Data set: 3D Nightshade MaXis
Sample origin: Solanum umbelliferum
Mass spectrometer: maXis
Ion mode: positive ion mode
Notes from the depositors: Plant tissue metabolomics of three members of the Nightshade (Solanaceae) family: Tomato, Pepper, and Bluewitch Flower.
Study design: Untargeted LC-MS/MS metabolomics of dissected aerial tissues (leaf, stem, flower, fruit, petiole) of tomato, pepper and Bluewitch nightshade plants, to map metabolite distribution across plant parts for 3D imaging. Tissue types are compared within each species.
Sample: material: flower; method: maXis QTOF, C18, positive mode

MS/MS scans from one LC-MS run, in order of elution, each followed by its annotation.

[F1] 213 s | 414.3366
1. [414.337,100] (C27H44NO2+ (precursor))
2. [399.342,1]
3. [398.343,4]
4. [397.326,2]
5. [396.325,11] (C27H42NO+)
6. [274.226,2]
7. [273.221,8]
8. [272.208,3]
9. [271.207,10] (C19H27O+)
10. [256.215,1]
11. [255.210,5]
12. [254.198,3]
13. [253.194,10] (C19H25+)
14. [213.162,1] (C16H21+)
15. [197.134,1] (C15H17+)
16. [175.110,3]
17. [171.117,2] (C13H15+)
18. [163.110,2]
19. [161.134,4]
20. [159.114,3]
21. [158.102,1]
22. [157.103,4]
23. [149.129,1]
24. [147.116,4] (C11H15+)
25. [145.102,2] (C11H13+)
26. [143.084,1] (C11H11+)
27. [133.100,1] (C10H13+)
28. [131.084,2] (C10H11+)
29. [126.128,3] (C8H16N+)
30. [121.102,3] (C9H13+)
31. [114.091,4] (C6H12NO+)
32. [109.102,2] (C8H13+)
33. [107.086,2] (C8H11+)
Assignment: [M+H]+ of C27H43NO2. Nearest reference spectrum Solasodine, C1=C2CC(O)CCC2(C)C2CCC3(C)C(CC4OC5(CCC(C)CN5)C(C)C43)C2C1; the fit is partial, so an isomer is as likely.

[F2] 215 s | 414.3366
1. [414.337,100] (C27H44NO2+ (precursor))
2. [398.343,8]
3. [397.326,3]
4. [396.325,10] (C27H42NO+)
5. [273.221,12] (C19H29O+)
6. [272.213,2]
7. [271.203,10] (C19H27O+)
8. [255.210,6] (C19H27+)
9. [254.200,2]
10. [253.194,12] (C19H25+)
11. [197.135,2]
12. [173.131,2] (C13H17+)
13. [171.113,2]
14. [161.133,5] (C12H17+)
15. [157.100,5] (C12H13+)
16. [151.112,2] (C10H15O+)
17. [147.118,3] (C11H15+)
18. [145.104,3]
19. [133.102,2] (C10H13+)
20. [114.092,2] (C6H12NO+)
21. [109.098,1]
Assignment: The ion is C27H44NO2+. Class: Steroids and steroid derivatives.

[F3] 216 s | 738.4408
1. [738.440,100] (C39H64NO12+ (precursor))
2. [722.437,6]
3. [721.436,5]
4. [720.435,13] (C39H62NO11+)
5. [578.389,4] (C29H56NO10+)
6. [271.202,6]
7. [254.196,4]
8. [253.194,15] (C19H25+)
9. [163.059,4] (C6H11O5+)
10. [159.117,6] (C12H15+)
11. [157.102,9] (C12H13+)
12. [145.050,8] (C6H9O4+)
13. [133.105,4]
14. [126.128,6] (C8H16N+)
15. [114.089,7]
16. [109.101,4] (C8H13+)
Assignment: Likely formula C39H63NO12 ([M+H]+, ion C39H64NO12+).
Possible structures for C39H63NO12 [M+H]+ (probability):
0.15 CC1CCC2(NC1)OC1CC3C4CC=C5CC(OC6OC(CO)C(O)C(OC7OC(CO)C(O)C(O)C7O)C6O)CCC5(C)C4CCC3(C)C1C2C
0.08 CC1CCC2(NC1)OC1CC3C4CC=C5CC(OC6OC(CO)C(OC7OC(CO)C(O)C(O)C7O)C(O)C6O)CCC5(C)C4CCC3(C)C1C2C (in silico)
0.03 CC1CCC2(NC1)OC1CC3C4CC=C5CC(OC6OC(COC7OC(CO)C(O)C(O)C7O)C(O)C(O)C6O)CCC5(C)C4CCC3(C)C1C2C (in silico)
0.74 other

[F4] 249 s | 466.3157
1. [431.292,4]
2. [430.292,13] (C26H40NO4+)
3. [414.290,4]
4. [413.287,20]
5. [412.284,100] (C26H38NO3+)
6. [338.253,12]
7. [337.251,53] (C24H33O+)
8. [320.244,7]
9. [319.241,24] (C24H31+)
10. [309.253,5]
11. [255.175,5]
12. [242.197,5]
13. [241.191,8]
14. [241.157,4]
15. [227.183,6]
16. [227.143,16] (C16H19O+)
17. [215.176,5]
18. [213.164,19] (C16H21+)
19. [211.149,6]
20. [209.131,16] (C16H17+)
21. [201.162,5]
22. [199.148,13] (C15H19+)
23. [198.110,5]
24. [189.125,6]
25. [173.129,4]
26. [159.115,7] (C12H15+)
27. [158.081,14] (C7H12NO3+)
28. [147.119,5]
29. [145.098,4]
30. [133.102,7]
31. [105.070,5]
Assignment: Formula C26H43NO6, ion [M+H]+. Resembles glycocholic acid (CC(CCC(=O)NCC(=O)O)C1CCC2C3C(O)CC4CC(O)CCC4(C)C3CC(O)C12C) but not peak for peak; possibly an isomer. Ambiguous: glycohyocholic acid (CC(CCC(=O)NCC(=O)O)C1CCC2C3C(O)C(O)C4CC(O)CCC4(C)C3CCC12C) fits too.

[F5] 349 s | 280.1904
1. [280.190,100] (C16H26NO3+ (precursor))
2. [225.132,10]
3. [224.128,100] (C12H18NO3+)
4. [195.090,10]
5. [178.117,5]
6. [152.104,8]
7. [150.090,7] (C9H12NO+)
Assignment: Likely formula C16H25NO3 ([M+H]+, ion C16H26NO3+).

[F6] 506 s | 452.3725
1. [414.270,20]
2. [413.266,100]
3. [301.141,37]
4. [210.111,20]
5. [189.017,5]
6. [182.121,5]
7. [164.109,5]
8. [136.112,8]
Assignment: Unassigned.

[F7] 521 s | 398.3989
1. [398.399,10] (C25H52NO2+ (precursor))
2. [382.388,5]
3. [381.392,24]
4. [380.389,100] (C25H50NO+)
5. [184.169,12] (C11H22NO+)
6. [170.156,6]
7. [156.137,6] (C9H18NO+)
8. [114.093,5] (C6H12NO+)
Assignment: The ion is C25H52NO2+.
Possible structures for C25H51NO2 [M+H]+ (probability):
0.17 22-(propylamino)docosanoic acid, CCCNCCCCCCCCCCCCCCCCCCCCCC(=O)O
0.83 other

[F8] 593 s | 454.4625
1. [454.461,16] (C29H60NO2+ (precursor))
2. [438.457,6]
3. [437.456,26]
4. [436.451,100] (C29H58NO+)
5. [184.168,4]
6. [156.137,5]
Assignment: Likely formula C29H59NO2 ([M+H]+, ion C29H60NO2+).
Possible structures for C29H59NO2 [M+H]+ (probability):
0.13 CCCCCCCCCCCCCCCCCCCCCC(O)CC(=O)NCCCCC (in silico)
0.08 CCCCCNC(=O)CCCCCCCCCCCCCCCCCCCCCCCO (in silico)
0.79 other
